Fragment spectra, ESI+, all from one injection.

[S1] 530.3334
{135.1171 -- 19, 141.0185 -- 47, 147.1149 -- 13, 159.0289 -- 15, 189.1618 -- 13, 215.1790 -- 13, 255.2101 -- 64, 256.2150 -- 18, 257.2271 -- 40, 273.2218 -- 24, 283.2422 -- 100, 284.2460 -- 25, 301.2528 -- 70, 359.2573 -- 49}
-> C27H48NO9+; most likely C27H44O9 as [M+NH4]+. No structure assigned. Elutes at 287 s.
Chance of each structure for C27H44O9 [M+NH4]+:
- Pregnanetriol 3a-O-b-glucuronide, CC(O)C1(O)CCC2C3CCC4CC(OC5OC(C(=O)O)C(O)C(O)C5O)CCC4(C)C3CCC21C 0.14
- CC12CCC(O)CC1CCC1C2CCC2(C)C(C(CO)OC3OC(C(=O)O)C(O)C(O)C3O)CCC12 0.04
- something else 0.82
Peaks:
- 301.2528 C21H33O+
- 283.2422 C21H31+
- 273.2218 C19H29O+
- 257.2271 C19H29+
- 255.2101 C19H27+
- 215.1790 C16H23+
- 159.0289 C6H7O5+
- 141.0185 C6H5O4+
- 135.1171 C10H15+

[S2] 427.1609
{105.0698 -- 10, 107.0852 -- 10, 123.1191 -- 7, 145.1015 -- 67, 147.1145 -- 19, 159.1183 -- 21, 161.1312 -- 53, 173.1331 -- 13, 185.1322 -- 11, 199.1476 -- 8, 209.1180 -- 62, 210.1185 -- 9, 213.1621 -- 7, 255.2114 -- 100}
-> The ion is C20H27O10+. Elutes at 291 s.
Peaks:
- 209.1180 C12H17O3+
- 199.1476 C15H19+
- 185.1322 C14H17+
- 173.1331 C13H17+
- 145.1015 C11H13+
- 107.0852 C8H11+
- 105.0698 C8H9+

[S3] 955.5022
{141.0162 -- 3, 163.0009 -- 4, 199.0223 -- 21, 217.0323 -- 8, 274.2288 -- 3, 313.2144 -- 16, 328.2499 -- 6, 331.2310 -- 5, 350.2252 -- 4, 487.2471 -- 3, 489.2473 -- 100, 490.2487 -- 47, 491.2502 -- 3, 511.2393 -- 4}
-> The ion is C50H76NaO16+. Class: Steroids and steroid derivatives. Elutes at 292 s.
Peaks:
- 313.2144 C19H30NaO2+
- 217.0323 C6H10NaO7+
- 163.0009 C6H4NaO4+

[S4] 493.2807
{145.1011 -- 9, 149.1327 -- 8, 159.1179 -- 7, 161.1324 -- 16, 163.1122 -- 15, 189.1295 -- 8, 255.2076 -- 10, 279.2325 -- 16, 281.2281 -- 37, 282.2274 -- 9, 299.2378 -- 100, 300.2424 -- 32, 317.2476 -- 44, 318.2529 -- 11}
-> The ion is C27H41O8+. Class: Steroids and steroid derivatives. Elutes at 298 s.
Peaks:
- 317.2476 C21H33O2+ loss of C6H8O6
- 299.2378 C21H31O+ loss of C6H10O7
- 279.2325 C18H31O2+
- 163.1122 C11H15O+
- 161.1324 C12H17+
- 149.1327 C11H17+
- 145.1011 C11H13+

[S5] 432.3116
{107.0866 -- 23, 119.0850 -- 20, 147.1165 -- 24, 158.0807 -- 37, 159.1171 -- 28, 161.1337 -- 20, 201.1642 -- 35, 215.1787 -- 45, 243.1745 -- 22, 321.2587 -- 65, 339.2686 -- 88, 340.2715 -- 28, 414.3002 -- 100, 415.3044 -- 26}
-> The ion is C26H42NO4+. Class: Steroids and steroid derivatives. Elutes at 301 s.
Peaks:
- 414.3002 C26H40NO3+ loss of H2O
- 339.2686 C24H35O+ loss of C2H7NO3
- 321.2587 C24H33+ loss of C2H9NO4
- 243.1745 C17H23O+ loss of C9H19NO3
- 215.1787 C16H23+
- 201.1642 C15H21+
- 159.1171 C12H15+
- 158.0807 C7H12NO3+
- 147.1165 C11H15+
- 119.0850 C9H11+

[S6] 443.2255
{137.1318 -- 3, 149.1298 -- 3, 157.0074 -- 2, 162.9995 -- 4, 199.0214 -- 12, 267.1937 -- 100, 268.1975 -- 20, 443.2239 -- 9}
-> C20H36NaO9+; most likely C20H36O9 as [M+Na]+. No structure assigned. Elutes at 301 s.
Peaks:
- 443.2239 precursor
- 267.1937 C14H28NaO3+ loss of C6H8O6
- 199.0214 C6H8NaO6+

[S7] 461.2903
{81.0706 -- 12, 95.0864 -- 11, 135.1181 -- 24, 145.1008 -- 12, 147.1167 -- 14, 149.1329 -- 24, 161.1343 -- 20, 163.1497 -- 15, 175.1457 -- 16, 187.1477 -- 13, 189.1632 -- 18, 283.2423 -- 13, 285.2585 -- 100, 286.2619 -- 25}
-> The ion is C27H41O6+. Class: Steroids and steroid derivatives. Elutes at 306 s.
Chance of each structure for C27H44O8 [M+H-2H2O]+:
- Pregnanediol glucuronide, CC(O)C1CCC2C3CCC4CC(OC5OC(C(=O)O)C(O)C(O)C5O)CCC4(C)C3CCC12C 0.27
- something else 0.73
Peaks:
- 285.2585 C21H33+ loss of C6H8O6
- 283.2423 C21H31+ loss of C6H10O6
- 189.1632 C14H21+
- 187.1477 C14H19+
- 149.1329 C11H17+
- 147.1167 C11H15+
- 145.1008 C11H13+
- 95.0864 C7H11+
- 81.0706 C6H9+

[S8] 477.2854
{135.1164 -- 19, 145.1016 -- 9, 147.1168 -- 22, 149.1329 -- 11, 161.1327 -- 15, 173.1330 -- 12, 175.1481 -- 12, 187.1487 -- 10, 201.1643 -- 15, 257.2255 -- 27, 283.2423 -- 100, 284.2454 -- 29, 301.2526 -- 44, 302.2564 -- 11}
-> Ion formula probably C27H41O7+. Class: Steroids and steroid derivatives. Elutes at 312 s.
Peaks:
- 301.2526 C21H33O+ loss of C6H8O6
- 283.2423 C21H31+ loss of C6H10O7
- 257.2255 C19H29+
- 201.1643 C15H21+
- 187.1487 C14H19+
- 175.1481 C13H19+
- 173.1330 C13H17+
- 161.1327 C12H17+
- 149.1329 C11H17+
- 147.1168 C11H15+
- 145.1016 C11H13+
- 135.1164 C10H15+

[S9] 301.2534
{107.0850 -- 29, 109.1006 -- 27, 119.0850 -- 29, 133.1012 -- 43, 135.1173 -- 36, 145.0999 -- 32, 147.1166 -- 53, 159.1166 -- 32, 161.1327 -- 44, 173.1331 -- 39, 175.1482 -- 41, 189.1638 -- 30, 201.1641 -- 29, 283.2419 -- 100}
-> The ion is C21H33O+. Class: Steroids and steroid derivatives. Possibly an in-source product of S8. Elutes at 313 s.
Peaks:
- 283.2419 C21H31+ loss of H2O
- 201.1641 C15H21+ loss of C6H12O
- 189.1638 C14H21+ loss of C7H12O
- 175.1482 C13H19+ loss of C8H14O
- 173.1331 C13H17+ loss of C8H16O
- 161.1327 C12H17+ loss of C9H16O
- 159.1166 C12H15+ loss of C9H18O
- 147.1166 C11H15+ loss of C10H18O
- 135.1173 C10H15+ loss of C11H18O
- 133.1012 C10H13+ loss of C11H20O
- 119.0850 C9H11+ loss of C12H22O
- 109.1006 C8H13+ loss of C13H20O
- 107.0850 C8H11+ loss of C13H22O

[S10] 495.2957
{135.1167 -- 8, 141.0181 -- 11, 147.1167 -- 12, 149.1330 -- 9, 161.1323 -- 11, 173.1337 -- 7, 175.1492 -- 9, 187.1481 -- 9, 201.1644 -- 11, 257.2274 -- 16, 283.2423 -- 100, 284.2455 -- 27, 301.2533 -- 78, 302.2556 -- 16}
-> Level 3: related to the [M+H-H2O]+ ion of a known compound, CC(CC(=O)O)C1CCC2C3C(O)CC4CC(OC5OC(C(=O)O)C(O)C(O)C5O)CCC4(C)C3CCC12C, with -C2H2O (-42.0106 Da). 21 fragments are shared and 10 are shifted. That gives C27H43O8+. Treat the relationship as a lead only. Elutes at 313 s.
Peaks:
- 301.2533 C21H33O+ loss of C6H10O7
- 283.2423 C21H31+
- 201.1644 C15H21+
- 187.1481 C14H19+
- 161.1323 C12H17+
- 149.1330 C11H17+
- 147.1167 C11H15+
- 141.0181 C6H5O4+
- 135.1167 C10H15+

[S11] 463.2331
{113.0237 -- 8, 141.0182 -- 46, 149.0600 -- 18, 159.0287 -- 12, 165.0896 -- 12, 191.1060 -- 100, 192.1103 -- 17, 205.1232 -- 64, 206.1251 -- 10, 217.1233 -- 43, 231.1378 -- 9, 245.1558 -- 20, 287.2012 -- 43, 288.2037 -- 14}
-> The ion is C25H35O8+. Elutes at 327 s.
Peaks:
- 287.2012 C19H27O2+ loss of C6H8O6
- 231.1378 C15H19O2+
- 205.1232 C13H17O2+
- 191.1060 C12H15O2+
- 159.0287 C6H7O5+
- 149.0600 C9H9O2+
- 141.0182 C6H5O4+
- 113.0237 C5H5O3+

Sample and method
Organism: Homo sapiens
Mass spectrometer: maXis
Study design: Pregnant participants took a probiotic supplement intended to promote a vaginal microbiome associated with lower risk of spontaneous preterm birth. Vaginal swabs, rectal swabs and urine were collected before and after supplementation and profiled by untargeted LC-MS/MS.
Preparation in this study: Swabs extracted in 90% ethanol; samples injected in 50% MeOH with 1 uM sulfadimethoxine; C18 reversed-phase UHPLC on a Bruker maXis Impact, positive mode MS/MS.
Run details: method: C18 RP-UHPLC, positive, Bruker maXis Impact; treatment: before probiotic supplement; material: urine; clinical group: pregnant
Title: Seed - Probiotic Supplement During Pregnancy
